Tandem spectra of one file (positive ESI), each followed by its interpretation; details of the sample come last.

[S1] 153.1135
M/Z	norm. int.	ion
85.0762	1666	C4H9N2+ (loss of C3H4N2)
95.0604	2385	C5H7N2+ (loss of C2H6N2)
109.0761	835	C6H9N2+ (loss of CH4N2)
110.0714	4123	C5H8N3+ (loss of C2H5N)
111.0795	2121
111.0917	3218	C6H11N2+ (loss of CH2N2)
112.0870	10000	C5H10N3+ (loss of C2H3N)
126.1028	422	C6H12N3+ (loss of HCN)
136.0871	3781	C7H10N3+ (loss of NH3)
153.1136	7474	C7H13N4+ precursor
What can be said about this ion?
Composition C7H13N4+; not identified further. Observed at 392 s.

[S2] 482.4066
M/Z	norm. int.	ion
89.0598	10000
91.8856	396
91.8911	335
133.0860	6133
177.1129	1335
239.1502	334
283.1753	4329	C12H27O7+
464.4268	403
What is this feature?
Likely formula C25H52O7 ([M+NH4]+, ion C25H56NO7+). Observed at 392 s.
Possible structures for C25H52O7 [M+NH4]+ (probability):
  CCCCCCCCCCCCCOCCOCCOCCOCCOCCOCCO: 0.28
  CCCCCCCCCCCC(C)OCCOCCOCCOCCOCCOCCO (in silico): 0.06
  not listed: 0.66

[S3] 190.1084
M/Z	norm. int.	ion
80.0497	1366	C5H6N+
108.0555	1396	C5H6N3+ (loss of C4H6N2)
122.0714	1249	C6H8N3+ (loss of C3H4N2)
124.0870	1128	C6H10N3+ (loss of C3H2N2)
148.0870	1259	C8H10N3+ (loss of CH2N2)
149.0821	10000	C7H9N4+ (loss of C2H3N)
150.0900	1420	C7H10N4+•
163.0976	975	C8H11N4+ (loss of HCN)
173.0821	2561	C9H9N4+ (loss of NH3)
190.1085	5010	C9H12N5+ precursor
Annotation?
Composition C9H12N5+; not identified further. Observed at 393 s.

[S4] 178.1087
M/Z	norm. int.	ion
95.0605	3074	C5H7N2+ (loss of C3H5N3)
96.0556	2910	C4H6N3+ (loss of C4H6N2)
110.0713	2583	C5H8N3+ (loss of C3H4N2)
120.0557	2087	C6H6N3+ (loss of C2H6N2)
122.0713	696	C6H8N3+ (loss of C2H4N2)
136.0871	4019	C7H10N3+ (loss of CH2N2)
137.0822	10000	C6H9N4+ (loss of C2H3N)
154.0971	864
161.0822	9751	C8H9N4+ (loss of NH3)
178.1089	7876	C8H12N5+ precursor
Best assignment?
Composition C8H12N5+; not identified further. Observed at 396 s.

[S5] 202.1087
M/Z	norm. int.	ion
79.0293	928	C4H3N2+
93.0448	969	C5H5N2+
120.0556	2418	C6H6N3+ (loss of C4H6N2)
121.0635	696
128.1436	905
129.1471	1401
134.0711	862	C7H8N3+ (loss of C3H4N2)
161.0823	10000	C8H9N4+ (loss of C2H3N)
179.0928	2500
202.1087	6328	C10H12N5+ precursor
Identity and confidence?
Composition C10H12N5+; not identified further. Observed at 396 s.

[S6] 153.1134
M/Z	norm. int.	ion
85.0762	1555	C4H9N2+ (loss of C3H4N2)
95.0604	2425	C5H7N2+ (loss of C2H6N2)
109.0761	646	C6H9N2+ (loss of CH4N2)
110.0714	3879	C5H8N3+ (loss of C2H5N)
111.0795	2190
111.0916	2717	C6H11N2+ (loss of CH2N2)
112.0870	10000	C5H10N3+ (loss of C2H3N)
126.1024	443	C6H12N3+ (loss of HCN)
136.0870	3596	C7H10N3+ (loss of NH3)
153.1135	6930	C7H13N4+ precursor
Best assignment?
Composition C7H13N4+; not identified further. Observed at 397 s.

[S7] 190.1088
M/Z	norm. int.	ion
80.0497	1285	C5H6N+
108.0559	1484	C5H6N3+ (loss of C4H6N2)
122.0713	1099	C6H8N3+ (loss of C3H4N2)
124.0874	974	C6H10N3+ (loss of C3H2N2)
148.0867	1214	C8H10N3+ (loss of CH2N2)
149.0822	10000	C7H9N4+ (loss of C2H3N)
150.0905	1036	C7H10N4+•
163.0975	1050	C8H11N4+ (loss of HCN)
173.0823	2612	C9H9N4+ (loss of NH3)
190.1086	4375	C9H12N5+ precursor
What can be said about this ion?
Composition C9H12N5+; not identified further. Observed at 401 s.

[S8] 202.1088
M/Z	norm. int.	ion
79.0293	773	C4H3N2+
93.0449	947	C5H5N2+
120.0557	1814	C6H6N3+ (loss of C4H6N2)
128.1436	806
129.1470	1469
134.0716	718	C7H8N3+ (loss of C3H4N2)
161.0824	10000	C8H9N4+ (loss of C2H3N)
175.0983	746	C9H11N4+ (loss of HCN)
179.0929	2231
202.1088	5830	C10H12N5+ precursor
What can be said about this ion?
Composition C10H12N5+; not identified further. Observed at 401 s.

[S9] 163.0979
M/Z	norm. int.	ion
81.0450	3948	C4H5N2+ (loss of C4H6N2)
82.0528	3760
95.0605	1097	C5H7N2+ (loss of C3H4N2)
97.0761	1137	C5H9N2+ (loss of C3H2N2)
121.0761	478	C7H9N2+ (loss of CH2N2)
122.0714	9717	C6H8N3+ (loss of C2H3N)
123.0792	3687	C6H9N3+•
136.0871	3179	C7H10N3+ (loss of HCN)
140.0820	2080
163.0980	10000	C8H11N4+ precursor
Annotation?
Composition C8H11N4+; not identified further. Observed at 402 s.

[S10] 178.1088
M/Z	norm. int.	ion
95.0604	2866	C5H7N2+ (loss of C3H5N3)
96.0557	2319	C4H6N3+ (loss of C4H6N2)
110.0714	2605	C5H8N3+ (loss of C3H4N2)
120.0556	1710	C6H6N3+ (loss of C2H6N2)
122.0712	734	C6H8N3+ (loss of C2H4N2)
136.0871	3242	C7H10N3+ (loss of CH2N2)
137.0822	10000	C6H9N4+ (loss of C2H3N)
151.0976	702	C7H11N4+ (loss of HCN)
161.0823	9116	C8H9N4+ (loss of NH3)
178.1086	6748	C8H12N5+ precursor
Identity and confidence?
Composition C8H12N5+; not identified further. Observed at 402 s.

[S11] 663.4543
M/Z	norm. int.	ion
327.0786	2021
383.1404	3164	C22H24O4P+
439.2036	5781	C26H32O4P+
495.2661	10000	C30H40O4P+
551.3292	4163	C34H48O4P+
607.3926	2822	C38H56O4P+ (loss of C4H8)
663.4567	574	C42H64O4P+ precursor
Which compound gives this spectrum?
Putatively Tris(2,4-di-tert-butylphenyl)phosphate (C42H63O4P, [M+H]+): CC(C)(C)c1ccc(OP(=O)(Oc2ccc(C(C)(C)C)cc2C(C)(C)C)Oc2ccc(C(C)(C)C)cc2C(C)(C)C)c(C(C)(C)C)c1. Observed at 404 s.

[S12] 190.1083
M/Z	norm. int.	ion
80.0497	1462	C5H6N+
108.0555	1208	C5H6N3+ (loss of C4H6N2)
122.0712	1009	C6H8N3+ (loss of C3H4N2)
124.0870	956	C6H10N3+ (loss of C3H2N2)
148.0868	1245	C8H10N3+ (loss of CH2N2)
149.0822	10000	C7H9N4+ (loss of C2H3N)
150.0902	1106	C7H10N4+•
163.0980	948	C8H11N4+ (loss of HCN)
173.0823	3010	C9H9N4+ (loss of NH3)
190.1084	5342	C9H12N5+ precursor
What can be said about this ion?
Composition C9H12N5+; not identified further. Observed at 406 s.

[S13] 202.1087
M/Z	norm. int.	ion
79.0293	742	C4H3N2+
93.0449	1083	C5H5N2+
120.0557	2144	C6H6N3+ (loss of C4H6N2)
121.0635	548
129.1469	1008
134.0715	717	C7H8N3+ (loss of C3H4N2)
161.0823	10000	C8H9N4+ (loss of C2H3N)
175.0981	782	C9H11N4+ (loss of HCN)
179.0929	2283
202.1087	5659	C10H12N5+ precursor
What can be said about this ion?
Composition C10H12N5+; not identified further. Observed at 407 s.

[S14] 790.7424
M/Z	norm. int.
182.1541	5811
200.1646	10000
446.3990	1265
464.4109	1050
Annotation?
No confident match or formula. Observed at 407 s.

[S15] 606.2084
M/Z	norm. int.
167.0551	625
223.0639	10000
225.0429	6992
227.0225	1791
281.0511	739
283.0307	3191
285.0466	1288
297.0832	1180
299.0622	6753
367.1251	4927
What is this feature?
No annotation. Observed at 407 s.

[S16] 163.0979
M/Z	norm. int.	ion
81.0449	3186	C4H5N2+ (loss of C4H6N2)
82.0527	3623
95.0605	931	C5H7N2+ (loss of C3H4N2)
97.0762	1064	C5H9N2+ (loss of C3H2N2)
121.0761	404	C7H9N2+ (loss of CH2N2)
122.0714	8853	C6H8N3+ (loss of C2H3N)
123.0792	3767	C6H9N3+•
136.0870	2822	C7H10N3+ (loss of HCN)
140.0819	2031
163.0979	10000	C8H11N4+ precursor
Annotation?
Composition C8H11N4+; not identified further. Observed at 407 s.

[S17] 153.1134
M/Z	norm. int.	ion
85.0762	1572	C4H9N2+ (loss of C3H4N2)
95.0604	2521	C5H7N2+ (loss of C2H6N2)
109.0761	820	C6H9N2+ (loss of CH4N2)
110.0714	3575	C5H8N3+ (loss of C2H5N)
111.0795	1725
111.0917	2752	C6H11N2+ (loss of CH2N2)
112.0870	10000	C5H10N3+ (loss of C2H3N)
126.1027	393
136.0870	3852	C7H10N3+ (loss of NH3)
153.1135	7344	C7H13N4+ precursor
What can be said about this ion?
Composition C7H13N4+; not identified further. Observed at 408 s.

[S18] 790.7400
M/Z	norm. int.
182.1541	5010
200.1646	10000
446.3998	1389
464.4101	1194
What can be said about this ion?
Unassigned. Observed at 410 s.

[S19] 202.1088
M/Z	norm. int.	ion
79.0293	724	C4H3N2+
93.0448	1034	C5H5N2+
120.0557	2225	C6H6N3+ (loss of C4H6N2)
128.1432	597
129.1470	896
134.0711	782	C7H8N3+ (loss of C3H4N2)
161.0823	10000	C8H9N4+ (loss of C2H3N)
162.0902	654
179.0929	2200
202.1087	5273	C10H12N5+ precursor
Identity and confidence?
Composition C10H12N5+; not identified further. Observed at 412 s.

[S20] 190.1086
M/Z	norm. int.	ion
80.0497	1520	C5H6N+
108.0559	1470	C5H6N3+ (loss of C4H6N2)
122.0714	1281	C6H8N3+ (loss of C3H4N2)
124.0869	958	C6H10N3+ (loss of C3H2N2)
148.0867	1126	C8H10N3+ (loss of CH2N2)
149.0821	10000	C7H9N4+ (loss of C2H3N)
150.0901	1111	C7H10N4+•
163.0977	981	C8H11N4+ (loss of HCN)
173.0823	2458	C9H9N4+ (loss of NH3)
190.1085	4387	C9H12N5+ precursor
What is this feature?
Composition C9H12N5+; not identified further. Observed at 412 s.

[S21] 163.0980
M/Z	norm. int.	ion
81.0449	3579	C4H5N2+ (loss of C4H6N2)
82.0527	3689
95.0604	1122	C5H7N2+ (loss of C3H4N2)
97.0761	1211	C5H9N2+ (loss of C3H2N2)
121.0763	349
122.0714	8955	C6H8N3+ (loss of C2H3N)
123.0791	3398	C6H9N3+•
136.0870	3076	C7H10N3+ (loss of HCN)
140.0819	1809
163.0979	10000	C8H11N4+ precursor
Identity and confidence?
Composition C8H11N4+; not identified further. Observed at 412 s.

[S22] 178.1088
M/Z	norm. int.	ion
95.0604	3042	C5H7N2+ (loss of C3H5N3)
96.0556	2194	C4H6N3+ (loss of C4H6N2)
110.0714	2271	C5H8N3+ (loss of C3H4N2)
120.0558	1896	C6H6N3+ (loss of C2H6N2)
122.0713	804	C6H8N3+ (loss of C2H4N2)
136.0872	3489	C7H10N3+ (loss of CH2N2)
137.0823	10000	C6H9N4+ (loss of C2H3N)
151.0977	767	C7H11N4+ (loss of HCN)
161.0823	8320	C8H9N4+ (loss of NH3)
178.1086	6646	C8H12N5+ precursor
Identity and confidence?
Composition C8H12N5+; not identified further. Observed at 413 s.

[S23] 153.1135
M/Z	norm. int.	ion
85.0762	1516	C4H9N2+ (loss of C3H4N2)
95.0605	2465	C5H7N2+ (loss of C2H6N2)
109.0762	736	C6H9N2+ (loss of CH4N2)
110.0714	3583	C5H8N3+ (loss of C2H5N)
111.0795	1765
111.0917	2919	C6H11N2+ (loss of CH2N2)
112.0870	10000	C5H10N3+ (loss of C2H3N)
126.1026	410	C6H12N3+ (loss of HCN)
136.0871	4049	C7H10N3+ (loss of NH3)
153.1136	6746	C7H13N4+ precursor
Annotation?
Composition C7H13N4+; not identified further. Observed at 413 s.

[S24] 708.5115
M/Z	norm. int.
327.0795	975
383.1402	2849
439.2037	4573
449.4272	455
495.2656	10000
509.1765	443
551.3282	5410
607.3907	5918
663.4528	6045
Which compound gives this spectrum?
Not annotated. Observed at 416 s.

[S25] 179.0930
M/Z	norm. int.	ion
81.0449	653	C4H5N2+ (loss of C4H6N2O)
95.0604	2656	C5H7N2+ (loss of C3H4N2O)
97.0761	795	C5H9N2+ (loss of C3H2N2O)
110.0715	649	C5H8N3+ (loss of C3H3NO)
136.0872	1265	C7H10N3+ (loss of HNCO)
137.0823	10000	C6H9N4+ (loss of C2H2O)
138.1026	1481
161.0827	581	C8H9N4+ (loss of H2O)
162.1026	1022
179.0934	2444	C8H11N4O+ precursor
Identity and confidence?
Composition C8H11N4O+; not identified further. Observed at 416 s.

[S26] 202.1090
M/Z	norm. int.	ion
79.0294	667	C4H3N2+
93.0448	979	C5H5N2+
120.0558	1803	C6H6N3+ (loss of C4H6N2)
121.0636	561
129.1468	587
134.0713	561	C7H8N3+ (loss of C3H4N2)
161.0824	10000	C8H9N4+ (loss of C2H3N)
175.0980	589	C9H11N4+ (loss of HCN)
179.0928	2269
202.1088	4719	C10H12N5+ precursor
Identity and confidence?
Composition C10H12N5+; not identified further. Observed at 417 s.

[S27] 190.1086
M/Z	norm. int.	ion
80.0498	1211	C5H6N+
108.0554	1143	C5H6N3+ (loss of C4H6N2)
122.0712	1367	C6H8N3+ (loss of C3H4N2)
124.0872	879	C6H10N3+ (loss of C3H2N2)
148.0867	901	C8H10N3+ (loss of CH2N2)
149.0822	10000	C7H9N4+ (loss of C2H3N)
150.0902	1088	C7H10N4+•
163.0978	853	C8H11N4+ (loss of HCN)
173.0824	2371	C9H9N4+ (loss of NH3)
190.1083	4260	C9H12N5+ precursor
Annotation?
Composition C9H12N5+; not identified further. Observed at 417 s.

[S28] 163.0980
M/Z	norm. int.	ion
81.0449	3245	C4H5N2+ (loss of C4H6N2)
82.0527	3628
95.0605	983	C5H7N2+ (loss of C3H4N2)
97.0761	1008	C5H9N2+ (loss of C3H2N2)
121.0759	435	C7H9N2+ (loss of CH2N2)
122.0714	9331	C6H8N3+ (loss of C2H3N)
123.0792	3628	C6H9N3+•
136.0871	2954	C7H10N3+ (loss of HCN)
140.0819	2017
163.0979	10000	C8H11N4+ precursor
Best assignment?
Composition C8H11N4+; not identified further. Observed at 418 s.

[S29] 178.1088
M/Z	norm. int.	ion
95.0604	3005	C5H7N2+ (loss of C3H5N3)
96.0557	2217	C4H6N3+ (loss of C4H6N2)
110.0714	2605	C5H8N3+ (loss of C3H4N2)
120.0558	1422	C6H6N3+ (loss of C2H6N2)
122.0713	650	C6H8N3+ (loss of C2H4N2)
124.0868	670	C6H10N3+ (loss of C2H2N2)
136.0870	3218	C7H10N3+ (loss of CH2N2)
137.0822	10000	C6H9N4+ (loss of C2H3N)
161.0823	7441	C8H9N4+ (loss of NH3)
178.1086	6919	C8H12N5+ precursor
What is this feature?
Composition C8H12N5+; not identified further. Observed at 418 s.

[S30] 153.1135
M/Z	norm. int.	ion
85.0762	1438	C4H9N2+ (loss of C3H4N2)
95.0604	2606	C5H7N2+ (loss of C2H6N2)
109.0762	722	C6H9N2+ (loss of CH4N2)
110.0714	3242	C5H8N3+ (loss of C2H5N)
111.0795	1659
111.0917	2652	C6H11N2+ (loss of CH2N2)
112.0870	10000	C5H10N3+ (loss of C2H3N)
126.1026	400
136.0870	3998	C7H10N3+ (loss of NH3)
153.1135	6714	C7H13N4+ precursor
What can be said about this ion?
Composition C7H13N4+; not identified further. Observed at 418 s.

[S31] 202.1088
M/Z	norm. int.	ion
79.0293	932	C4H3N2+
93.0448	787	C5H5N2+
120.0557	1710	C6H6N3+ (loss of C4H6N2)
129.1470	595
134.0713	714	C7H8N3+ (loss of C3H4N2)
161.0823	10000	C8H9N4+ (loss of C2H3N)
162.0906	602
175.0977	772	C9H11N4+ (loss of HCN)
179.0929	1959
202.1088	5073	C10H12N5+ precursor
What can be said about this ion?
Composition C10H12N5+; not identified further. Observed at 422 s.

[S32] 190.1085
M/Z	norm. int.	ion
80.0498	1224	C5H6N+
108.0559	1467	C5H6N3+ (loss of C4H6N2)
122.0713	1266	C6H8N3+ (loss of C3H4N2)
124.0869	906	C6H10N3+ (loss of C3H2N2)
148.0868	1126	C8H10N3+ (loss of CH2N2)
149.0822	10000	C7H9N4+ (loss of C2H3N)
150.0901	1143	C7H10N4+•
163.0977	922	C8H11N4+ (loss of HCN)
173.0823	2278	C9H9N4+ (loss of NH3)
190.1086	4666	C9H12N5+ precursor
What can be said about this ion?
Composition C9H12N5+; not identified further. Observed at 422 s.

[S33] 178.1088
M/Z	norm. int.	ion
95.0605	2861	C5H7N2+ (loss of C3H5N3)
96.0557	2255	C4H6N3+ (loss of C4H6N2)
110.0714	2852	C5H8N3+ (loss of C3H4N2)
120.0557	1600	C6H6N3+ (loss of C2H6N2)
135.0665	665	C6H7N4+ (loss of C2H5N)
136.0871	3384	C7H10N3+ (loss of CH2N2)
137.0823	10000	C6H9N4+ (loss of C2H3N)
151.0980	728	C7H11N4+ (loss of HCN)
161.0823	8989	C8H9N4+ (loss of NH3)
178.1086	7197	C8H12N5+ precursor
Identity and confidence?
Composition C8H12N5+; not identified further. Observed at 423 s.

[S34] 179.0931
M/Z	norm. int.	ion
95.0604	2445	C5H7N2+ (loss of C3H4N2O)
97.0762	1130	C5H9N2+ (loss of C3H2N2O)
110.0714	770	C5H8N3+ (loss of C3H3NO)
111.0916	822	C6H11N2+ (loss of C2N2O)
120.0559	635	C6H6N3+ (loss of C2H5NO)
136.0870	1399	C7H10N3+ (loss of HNCO)
137.0822	10000	C6H9N4+ (loss of C2H2O)
138.1026	1771
162.1027	1527
179.0932	2629	C8H11N4O+ precursor
Which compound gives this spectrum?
Composition C8H11N4O+; not identified further. Observed at 423 s.

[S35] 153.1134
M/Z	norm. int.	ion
85.0762	1423	C4H9N2+ (loss of C3H4N2)
95.0605	2516	C5H7N2+ (loss of C2H6N2)
109.0762	779	C6H9N2+ (loss of CH4N2)
110.0714	3064	C5H8N3+ (loss of C2H5N)
111.0795	1707
111.0917	2751	C6H11N2+ (loss of CH2N2)
112.0870	10000	C5H10N3+ (loss of C2H3N)
126.1028	446	C6H12N3+ (loss of HCN)
136.0870	4524	C7H10N3+ (loss of NH3)
153.1135	7002	C7H13N4+ precursor
What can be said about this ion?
Composition C7H13N4+; not identified further. Observed at 426 s.

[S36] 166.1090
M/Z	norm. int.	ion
124.0871	2671	C6H10N3+ (loss of CH2N2)
125.0823	10000	C5H9N4+ (loss of C2H3N)
149.0821	1766	C7H9N4+ (loss of NH3)
166.1091	3066	C7H12N5+ precursor
Best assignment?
Composition C7H12N5+; not identified further. Observed at 426 s.

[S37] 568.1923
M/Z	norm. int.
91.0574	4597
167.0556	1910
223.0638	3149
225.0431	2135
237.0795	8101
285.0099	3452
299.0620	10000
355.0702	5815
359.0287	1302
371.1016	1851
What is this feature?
Not annotated. Observed at 427 s.

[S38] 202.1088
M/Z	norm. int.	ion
79.0294	887	C4H3N2+
93.0448	898	C5H5N2+
120.0557	2072	C6H6N3+ (loss of C4H6N2)
121.0633	553
134.0714	740	C7H8N3+ (loss of C3H4N2)
161.0824	10000	C8H9N4+ (loss of C2H3N)
162.0903	497
175.0979	483	C9H11N4+ (loss of HCN)
179.0930	1986
202.1088	4280	C10H12N5+ precursor
What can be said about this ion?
Composition C10H12N5+; not identified further. Observed at 428 s.

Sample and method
MS platform: Q Exactive
Study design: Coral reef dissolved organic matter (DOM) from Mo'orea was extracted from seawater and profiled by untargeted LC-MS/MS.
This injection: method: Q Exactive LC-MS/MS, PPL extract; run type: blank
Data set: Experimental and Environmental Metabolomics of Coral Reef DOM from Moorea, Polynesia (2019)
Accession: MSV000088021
